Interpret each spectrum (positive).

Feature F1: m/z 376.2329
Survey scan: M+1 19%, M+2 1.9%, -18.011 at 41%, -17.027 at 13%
tall, above 30% of base peak: m/z 123.080 [C8H11O+]	115.075 [C6H11O2+]	113.060 [C6H9O2+]	101.060 [C5H9O2+]	99.044 [C5H7O2+]	97.065 [C6H9O+]	88.112	74.096	59.060
medium, 5-30%: m/z 169.086 [C9H13O3+]	157.085 [C8H13O3+]	137.096 [C9H13O+]	111.080 [C7H11O+]	111.044 [C6H7O2+]	109.065 [C7H9O+]	99.080 [C6H11O+]	95.085 [C7H11+]	60.081
ID: Ion formula probably C18H34NO7+. tR 28.4 min. Collision energy 30.

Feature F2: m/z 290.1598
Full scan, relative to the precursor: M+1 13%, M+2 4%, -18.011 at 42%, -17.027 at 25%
tall, above 30% of base peak: m/z 227.128 [C12H19O4+]	169.086 [C9H13O3+]	127.076 [C7H11O2+]
medium, 5-30%: m/z 198.147	185.117 [C10H17O3+]	113.059 [C6H9O2+]	101.932
ID: Likely formula C13H20O6 ([M+NH4]+, ion C13H24NO6+). tR 28.4 min. Collision energy 30.

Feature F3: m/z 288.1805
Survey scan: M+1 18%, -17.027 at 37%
tall, above 30% of base peak: m/z 106.086 [C4H12NO2+]	97.065 [C6H9O+]	88.076 [C4H10NO+]
ID: Composition C14H26NO5+; not identified further. tR 28.4 min. Collision energy 30.

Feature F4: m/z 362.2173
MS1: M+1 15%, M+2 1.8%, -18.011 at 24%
tall, above 30% of base peak: m/z 115.075 [C6H11O2+]	113.060 [C6H9O2+]	104.992	101.059 [C5H9O2+]	99.044 [C5H7O2+]	97.065 [C6H9O+]	74.096
medium, 5-30%: m/z 157.086 [C8H13O3+]	131.070 [C6H11O3+]	123.080 [C8H11O+]	111.080 [C7H11O+]	95.085 [C7H11+]	88.112	85.065 [C5H9O+]	69.070 [C5H9+]	59.049 [C3H7O+]	57.033 [C3H5O+]	55.054 [C4H7+]
ID: Composition C17H32NO7+; not identified further. tR 28.4 min. Collision energy 30.

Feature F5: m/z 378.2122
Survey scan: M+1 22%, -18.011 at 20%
tall, above 30% of base peak: m/z 141.091 [C8H13O2+]	123.080 [C8H11O+]	115.075 [C6H11O2+]	113.059 [C6H9O2+]	111.080 [C7H11O+]	101.059 [C5H9O2+]	99.044 [C5H7O2+]	97.065 [C6H9O+]	85.065 [C5H9O+]	74.096	71.049 [C4H7O+]	57.033 [C3H5O+]
medium, 5-30%: m/z 142.099	131.070 [C6H11O3+]	95.085 [C7H11+]	59.060	59.049 [C3H7O+]	55.054 [C4H7+]
ID: Composition C17H32NO8+; not identified further. tR 28.4 min. Collision energy 30.

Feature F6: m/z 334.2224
tall, above 30% of base peak: m/z 169.085 [C9H13O3+]	131.070 [C6H11O3+]	115.075 [C6H11O2+]	113.060 [C6H9O2+]	101.060 [C5H9O2+]	97.065 [C6H9O+]	95.085 [C7H11+]
medium, 5-30%: m/z 253.110	236.165 [C14H22NO2+]	218.279	123.116 [C9H15+]	99.044 [C5H7O2+]	57.034 [C3H5O+]
ID: Composition C16H32NO6+; not identified further. tR 28.4 min. Collision energy 30.

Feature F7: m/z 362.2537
tall, above 30% of base peak: m/z 123.080 [C8H11O+]	120.091	113.059 [C6H9O2+]	104.992	101.060 [C5H9O2+]	99.044 [C5H7O2+]	97.065 [C6H9O+]	88.112 [C5H14N+]	74.096 [C4H12N+]
medium, 5-30%: m/z 59.060
ID: Composition C18H36NO6+; not identified further. tR 28.4 min. Collision energy 30.

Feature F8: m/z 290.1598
tall, above 30% of base peak: m/z 227.127 [C12H19O4+]	169.086 [C9H13O3+]	127.075 [C7H11O2+]
medium, 5-30%: m/z 139.112 [C9H15O+]	101.060 [C5H9O2+]
ID: Composition C13H24NO6+; not identified further. tR 28.5 min. Collision energy 30.

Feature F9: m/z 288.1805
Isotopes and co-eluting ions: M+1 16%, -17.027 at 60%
tall, above 30% of base peak: m/z 106.086 [C4H12NO2+]
medium, 5-30%: m/z 227.201	169.122 [C10H17O2+]	99.044 [C5H7O2+]	88.075 [C4H10NO+]
ID: Composition C14H26NO5+; not identified further. tR 28.5 min. Collision energy 30.

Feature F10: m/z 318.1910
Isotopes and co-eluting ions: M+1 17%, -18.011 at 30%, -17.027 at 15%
tall, above 30% of base peak: m/z 115.075 [C6H11O2+]	113.059 [C6H9O2+]	101.059 [C5H9O2+]	99.044 [C5H7O2+]	97.065 [C6H9O+]
medium, 5-30%: m/z 270.128	157.086 [C8H13O3+]	137.097 [C9H13O+]
ID: Likely formula C15H24O6 ([M+NH4]+, ion C15H28NO6+). tR 28.5 min. Collision energy 30.

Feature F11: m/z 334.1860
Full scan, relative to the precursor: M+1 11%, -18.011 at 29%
tall, above 30% of base peak: m/z 113.060 [C6H9O2+]	101.060 [C5H9O2+]	97.065 [C6H9O+]
medium, 5-30%: m/z 294.958	115.076 [C6H11O2+]	109.065 [C7H9O+]	69.070 [C5H9+]
ID: Composition C15H28NO7+; not identified further. tR 28.5 min. Collision energy 30.

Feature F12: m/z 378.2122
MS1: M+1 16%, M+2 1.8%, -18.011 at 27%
tall, above 30% of base peak: m/z 141.091 [C8H13O2+]	123.080 [C8H11O+]	115.075 [C6H11O2+]	113.060 [C6H9O2+]	111.080 [C7H11O+]	101.059 [C5H9O2+]	99.044 [C5H7O2+]	97.065 [C6H9O+]	85.065 [C5H9O+]	74.096	71.049 [C4H7O+]	57.033 [C3H5O+]	55.054 [C4H7+]
medium, 5-30%: m/z 142.099	131.070 [C6H11O3+]	95.085 [C7H11+]	88.112	59.049 [C3H7O+]
ID: Composition C17H32NO8+; not identified further. tR 28.5 min. Collision energy 30.

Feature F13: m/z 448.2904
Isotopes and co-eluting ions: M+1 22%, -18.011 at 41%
tall, above 30% of base peak: m/z 88.112
medium, 5-30%: m/z 335.222 [C20H31O4+]	296.827	178.029	123.080 [C8H11O+]	109.065 [C7H9O+]	97.065 [C6H9O+]
ID: Formula only (level 4): ion C22H42NO8+; adduct uncertain. tR 28.5 min. Collision energy 30.

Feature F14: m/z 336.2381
tall, above 30% of base peak: m/z 304.669	267.189	212.788	123.080 [C8H11O+]	115.075 [C6H11O2+]	101.060 [C5H9O2+]	99.044 [C5H7O2+]	97.065 [C6H9O+]
ID: Composition C16H34NO6+; not identified further. tR 28.5 min. Collision energy 30.

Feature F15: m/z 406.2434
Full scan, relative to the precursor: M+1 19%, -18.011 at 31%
tall, above 30% of base peak: m/z 169.086 [C9H13O3+]	123.080 [C8H11O+]	115.075 [C6H11O2+]	113.059 [C6H9O2+]	111.080 [C7H11O+]	99.044 [C5H7O2+]	97.065 [C6H9O+]	88.112
medium, 5-30%: m/z 406.246 [precursor]	157.086 [C8H13O3+]	109.065 [C7H9O+]	102.128	101.060 [C5H9O2+]	95.085 [C7H11+]	74.096	60.081	59.060	57.034 [C3H5O+]
ID: Ion formula probably C19H36NO8+. tR 28.6 min. Collision energy 30.

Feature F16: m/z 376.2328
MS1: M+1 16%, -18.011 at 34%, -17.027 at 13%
tall, above 30% of base peak: m/z 157.086 [C8H13O3+]	123.080 [C8H11O+]	115.075 [C6H11O2+]	113.060 [C6H9O2+]	101.059 [C5H9O2+]	99.044 [C5H7O2+]	97.065 [C6H9O+]	88.112	74.096	59.060
medium, 5-30%: m/z 169.086 [C9H13O3+]	137.096 [C9H13O+]	111.080 [C7H11O+]	111.044 [C6H7O2+]	109.065 [C7H9O+]	99.080 [C6H11O+]	95.085 [C7H11+]	60.081
ID: Ion formula probably C18H34NO7+. tR 28.6 min. Collision energy 30.

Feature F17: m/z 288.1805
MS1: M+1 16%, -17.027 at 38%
tall, above 30% of base peak: m/z 106.086 [C4H12NO2+]	88.076 [C4H10NO+]
medium, 5-30%: m/z 138.094	115.075 [C6H11O2+]
ID: Composition C14H26NO5+; not identified further. tR 28.6 min. Collision energy 30.

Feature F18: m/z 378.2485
tall, above 30% of base peak: m/z 113.060 [C6H9O2+]	111.080 [C7H11O+]	101.060 [C5H9O2+]	99.044 [C5H7O2+]	97.065 [C6H9O+]	74.096	57.033 [C3H5O+]
medium, 5-30%: m/z 287.781	112.986 [C4HO4+]
ID: Composition C18H36NO7+; not identified further. tR 28.6 min. Collision energy 30.

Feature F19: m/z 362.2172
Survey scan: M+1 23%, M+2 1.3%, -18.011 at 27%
tall, above 30% of base peak: m/z 115.075 [C6H11O2+]	113.059 [C6H9O2+]	111.080 [C7H11O+]	104.992	101.060 [C5H9O2+]	99.044 [C5H7O2+]	97.065 [C6H9O+]	74.096
medium, 5-30%: m/z 157.086 [C8H13O3+]	131.070 [C6H11O3+]	123.080 [C8H11O+]	95.085 [C7H11+]	88.112	85.064 [C5H9O+]	71.049 [C4H7O+]	69.070 [C5H9+]	57.033 [C3H5O+]	55.054 [C4H7+]
ID: Composition C17H32NO7+; not identified further. tR 28.6 min. Collision energy 30.

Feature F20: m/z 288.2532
tall, above 30% of base peak: m/z 106.086 [C4H12NO2+]	88.075 [C4H10NO+]
medium, 5-30%: m/z 288.252 [precursor]	227.199 [C14H27O2+]	119.086 [C9H11+]	113.060 [C6H9O2+]	111.081 [C7H11O+]	88.113 [C5H14N+]
ID: Lauryl diethanolamide, CCCCCCCCCCCC(=O)N(CCO)CCO or a close isomer (C16H33NO3, [M+H]+). Class: Fatty Acyls. tR 28.6 min. Collision energy 30.
Chance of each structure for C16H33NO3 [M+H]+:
- 0.15 Lauryl diethanolamide, CCCCCCCCCCCC(=O)N(CCO)CCO
- 0.85 other

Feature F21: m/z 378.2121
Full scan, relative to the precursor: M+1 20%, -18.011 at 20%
tall, above 30% of base peak: m/z 141.091 [C8H13O2+]	123.080 [C8H11O+]	115.075 [C6H11O2+]	113.059 [C6H9O2+]	111.080 [C7H11O+]	101.060 [C5H9O2+]	99.044 [C5H7O2+]	97.065 [C6H9O+]	74.096	71.049 [C4H7O+]	59.049 [C3H7O+]	57.033 [C3H5O+]
medium, 5-30%: m/z 142.099	131.070 [C6H11O3+]	95.085 [C7H11+]	88.112	85.065 [C5H9O+]	55.054 [C4H7+]
ID: Composition C17H32NO8+; not identified further. tR 28.6 min. Collision energy 30.

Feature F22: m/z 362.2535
tall, above 30% of base peak: m/z 131.070 [C6H11O3+]	125.959	115.075 [C6H11O2+]	101.060 [C5H9O2+]	99.044 [C5H7O2+]	97.065 [C6H9O+]	74.097 [C4H12N+]
ID: Composition C18H36NO6+; not identified further. tR 28.7 min. Collision energy 30.

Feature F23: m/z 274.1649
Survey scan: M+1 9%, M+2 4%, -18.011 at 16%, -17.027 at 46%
tall, above 30% of base peak: m/z 239.128 [C13H19O4+]	193.123	113.060 [C6H9O2+]	101.059 [C5H9O2+]
ID: Likely formula C13H20O5 ([M+NH4]+, ion C13H24NO5+). tR 28.7 min. Collision energy 30.

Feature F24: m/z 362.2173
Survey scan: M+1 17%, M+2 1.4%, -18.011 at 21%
tall, above 30% of base peak: m/z 115.075 [C6H11O2+]	113.060 [C6H9O2+]	111.080 [C7H11O+]	104.992	101.059 [C5H9O2+]	99.044 [C5H7O2+]	97.065 [C6H9O+]	74.096
medium, 5-30%: m/z 157.086 [C8H13O3+]	131.070 [C6H11O3+]	123.080 [C8H11O+]	95.085 [C7H11+]	88.112	85.065 [C5H9O+]	71.049 [C4H7O+]	69.070 [C5H9+]	57.033 [C3H5O+]	55.054 [C4H7+]
ID: Composition C17H32NO7+; not identified further. tR 28.7 min. Collision energy 30.

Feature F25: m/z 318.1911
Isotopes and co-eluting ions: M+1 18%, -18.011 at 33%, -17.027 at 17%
tall, above 30% of base peak: m/z 157.086 [C8H13O3+]	123.080 [C8H11O+]	113.059 [C6H9O2+]	101.059 [C5H9O2+]	99.044 [C5H7O2+]	97.065 [C6H9O+]
medium, 5-30%: m/z 121.101 [C9H13+]
ID: Ion formula probably C15H28NO6+. tR 28.7 min. Collision energy 30.

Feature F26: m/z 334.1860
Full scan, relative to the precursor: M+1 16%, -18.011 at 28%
tall, above 30% of base peak: m/z 169.085 [C9H13O3+]	131.070 [C6H11O3+]	115.075 [C6H11O2+]	113.060 [C6H9O2+]	101.060 [C5H9O2+]	97.065 [C6H9O+]	57.034 [C3H5O+]	52.968
medium, 5-30%: m/z 302.675	138.077	95.085 [C7H11+]	69.070 [C5H9+]	62.911
ID: Composition C15H28NO7+; not identified further. tR 28.7 min. Collision energy 30.

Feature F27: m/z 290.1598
tall, above 30% of base peak: m/z 227.128 [C12H19O4+]	169.086 [C9H13O3+]	127.076 [C7H11O2+]
medium, 5-30%: m/z 101.060 [C5H9O2+]
ID: Composition C13H24NO6+; not identified further. tR 28.7 min. Collision energy 30.

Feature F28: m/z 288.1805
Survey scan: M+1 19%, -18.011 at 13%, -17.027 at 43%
tall, above 30% of base peak: m/z 106.086 [C4H12NO2+]	88.075 [C4H10NO+]
medium, 5-30%: m/z 248.724	54.042
ID: Composition C14H26NO5+; not identified further. tR 28.7 min. Collision energy 30.

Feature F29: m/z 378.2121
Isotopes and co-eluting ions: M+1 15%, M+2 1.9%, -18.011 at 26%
tall, above 30% of base peak: m/z 141.091 [C8H13O2+]	131.070 [C6H11O3+]	123.080 [C8H11O+]	115.075 [C6H11O2+]	113.060 [C6H9O2+]	111.080 [C7H11O+]	101.060 [C5H9O2+]	99.044 [C5H7O2+]	97.065 [C6H9O+]	85.065 [C5H9O+]	74.096	71.049 [C4H7O+]	59.049 [C3H7O+]	57.033 [C3H5O+]	55.054 [C4H7+]
medium, 5-30%: m/z 142.099	88.112	73.065 [C4H9O+]
ID: Composition C17H32NO8+; not identified further. tR 28.7 min. Collision energy 30.

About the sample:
Organism or sample type: Caenorhabditis elegans
Acquired on: Thermo Orbitrap ID-X Tribrid
Study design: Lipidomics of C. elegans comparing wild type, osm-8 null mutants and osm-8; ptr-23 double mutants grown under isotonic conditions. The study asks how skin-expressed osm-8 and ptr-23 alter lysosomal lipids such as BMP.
Method: positive mode lipidomics, C18
Time: day 1 adult
Medium: NGM plates with OP50, 51 mM NaCl
Genotype: wild type
Material: whole worms (day 1 adults)
Project: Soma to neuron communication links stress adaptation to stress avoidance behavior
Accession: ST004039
